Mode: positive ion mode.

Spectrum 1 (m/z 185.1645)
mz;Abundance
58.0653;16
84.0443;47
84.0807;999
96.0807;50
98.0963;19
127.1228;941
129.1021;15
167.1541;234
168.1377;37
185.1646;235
Composition C10H21N2O+; not identified further. It comes off at 104 s.
Annotated peaks: m/z 84.0443 C4H6NO+; m/z 84.0807 C5H10N+; m/z 96.0807 C6H10N+ (C4H11NO lost); m/z 127.1228 C7H15N2+ (C3H6O lost); m/z 167.1541 C10H19N2+ (H2O lost); m/z 185.1646 C10H21N2O+ (precursor)

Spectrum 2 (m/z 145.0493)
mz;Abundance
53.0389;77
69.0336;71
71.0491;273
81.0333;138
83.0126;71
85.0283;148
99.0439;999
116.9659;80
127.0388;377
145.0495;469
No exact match. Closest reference: Monomethyl glutaric acid, COC(=O)CCCC(=O)O ([M+H-H2O]+ 129.0546), shifted by +15.9949 (+O). That gives C6H9O4+. Treat the relationship as a lead only. It comes off at 106 s.
Annotated peaks: m/z 53.0389 C4H5+ (C2H4O4 lost); m/z 69.0336 C4H5O+ (C2H4O3 lost); m/z 71.0491 C4H7O+ (C2H2O3 lost); m/z 81.0333 C5H5O+ (CH2O2 + H2O lost); m/z 85.0283 C4H5O2+ (C2H4O2 lost); m/z 99.0439 C5H7O2+ (CH2O2 lost); m/z 127.0388 C6H7O3+ (H2O lost); m/z 145.0495 C6H9O4+ (precursor)

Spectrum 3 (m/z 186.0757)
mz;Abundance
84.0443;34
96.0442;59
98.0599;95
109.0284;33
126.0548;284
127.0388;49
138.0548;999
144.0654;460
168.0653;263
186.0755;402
Composition C8H12NO4+; not identified further. It comes off at 106 s.
Annotated peaks: m/z 96.0442 C5H6NO+ (C3H6O3 lost); m/z 98.0599 C5H8NO+ (C3H4O3 lost); m/z 126.0548 C6H8NO2+ (C2H4O2 lost); m/z 127.0388 C6H7O3+ (C2H5NO lost); m/z 138.0548 C7H8NO2+ (CH4O2 lost); m/z 144.0654 C6H10NO3+ (C2H2O lost); m/z 168.0653 C8H10NO3+ (H2O lost); m/z 186.0755 C8H12NO4+ (precursor)

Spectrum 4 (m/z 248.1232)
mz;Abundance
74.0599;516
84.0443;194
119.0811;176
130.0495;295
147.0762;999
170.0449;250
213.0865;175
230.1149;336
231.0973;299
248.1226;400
C9H18N3O5+; most likely C9H17N3O5 as [M+H]+. No structure assigned. Likely class: Carboxylic acids and derivatives. It comes off at 108 s.
Annotated peaks: m/z 74.0599 C3H8NO+; m/z 84.0443 C4H6NO+; m/z 119.0811 C4H11N2O2+; m/z 130.0495 C5H8NO3+; m/z 147.0762 C5H11N2O3+; m/z 170.0449 C7H8NO4+ (C2H10N2O lost); m/z 213.0865 C9H13N2O4+ (H2O + NH3 lost); m/z 231.0973 C9H15N2O5+ (NH3 lost); m/z 248.1226 C9H18N3O5+ (precursor)
Ranked candidates for C9H17N3O5 [M+H]+: H-thr-gln-oh, CC(O)C(N)C(=O)NC(CCC(N)=O)C(=O)O, p=0.39; none of these, p=0.61

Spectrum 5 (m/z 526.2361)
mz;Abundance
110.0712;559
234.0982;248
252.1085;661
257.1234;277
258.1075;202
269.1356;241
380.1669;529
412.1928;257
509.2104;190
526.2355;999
C20H32N9O8+; most likely C20H31N9O8 as [M+H]+. No structure assigned. It comes off at 109 s.
Annotated peaks: m/z 110.0712 C5H8N3+; m/z 234.0982 C10H12N5O2+; m/z 252.1085 C10H14N5O3+; m/z 258.1075 C10H16N3O5+; m/z 269.1356 C10H17N6O3+; m/z 380.1669 C15H22N7O5+; m/z 412.1928 C16H26N7O6+; m/z 509.2104 C20H29N8O8+ (NH3 lost); m/z 526.2355 C20H32N9O8+ (precursor)
Ranked candidates for C20H31N9O8 [M+H]+: NC(=O)CCC(NC(=O)C(CCC(N)=O)NC(=O)C(Cc1cnc[nH]1)NC(=O)C(N)CC(N)=O)C(=O)O (in silico), p=0.18; none of these, p=0.82

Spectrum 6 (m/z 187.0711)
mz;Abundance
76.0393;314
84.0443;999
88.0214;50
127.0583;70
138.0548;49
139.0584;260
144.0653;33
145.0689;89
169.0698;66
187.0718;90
Composition C7H11N2O4+; not identified further. Likely class: Carboxylic acids and derivatives. It comes off at 110 s.
Annotated peaks: m/z 76.0393 C2H6NO2+; m/z 84.0443 C4H6NO+; m/z 187.0718 C7H11N2O4+ (precursor)
Ranked candidates: NC(CCC(=O)O)C(=O)NCC(=O)O as [M+H-H2O]+, p=0.28; Pyroglutamylglycine, O=C(O)CNC(=O)C1CCC(O)=N1 as [M+H]+, p=0.19; none of these, p=0.53

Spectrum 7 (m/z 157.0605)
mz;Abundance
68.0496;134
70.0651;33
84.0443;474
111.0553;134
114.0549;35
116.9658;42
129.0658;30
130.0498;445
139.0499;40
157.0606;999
Composition C6H9N2O3+; not identified further. It comes off at 110 s.
Annotated peaks: m/z 68.0496 C4H6N+ (C2H3NO3 lost); m/z 70.0651 C4H8N+ (C2HNO3 lost); m/z 84.0443 C4H6NO+ (C2H3NO2 lost); m/z 111.0553 C5H7N2O+ (CH2O2 lost); m/z 114.0549 C5H8NO2+ (HNCO lost); m/z 129.0658 C5H9N2O2+ (CO lost); m/z 130.0498 C5H8NO3+ (HCN lost); m/z 139.0499 C6H7N2O2+ (H2O lost); m/z 157.0606 C6H9N2O3+ (precursor)

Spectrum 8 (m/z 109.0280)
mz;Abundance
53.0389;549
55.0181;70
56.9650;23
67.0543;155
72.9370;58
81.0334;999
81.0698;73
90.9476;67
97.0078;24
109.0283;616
Composition C6H5O2+; not identified further. It comes off at 112 s.
Annotated peaks: m/z 53.0389 C4H5+ (C2O2 lost); m/z 55.0181 C3H3O+ (C3H2O lost); m/z 81.0334 C5H5O+ (CO lost); m/z 109.0283 C6H5O2+ (precursor)
Ranked candidates: 5-Hydroxymethyl-2-furancarboxaldehyde, O=Cc1ccc(CO)o1 as [M+H-H2O]+, p=0.21; 1,4-benzoquinone, O=C1C=CC(=O)C=C1 as [M+H]+, p=0.04; none of these, p=0.75

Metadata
Sample origin: Homo sapiens
This injection: material: saliva; method: LC-MS/MS positive, data-dependent MS2 setting IE2
Title: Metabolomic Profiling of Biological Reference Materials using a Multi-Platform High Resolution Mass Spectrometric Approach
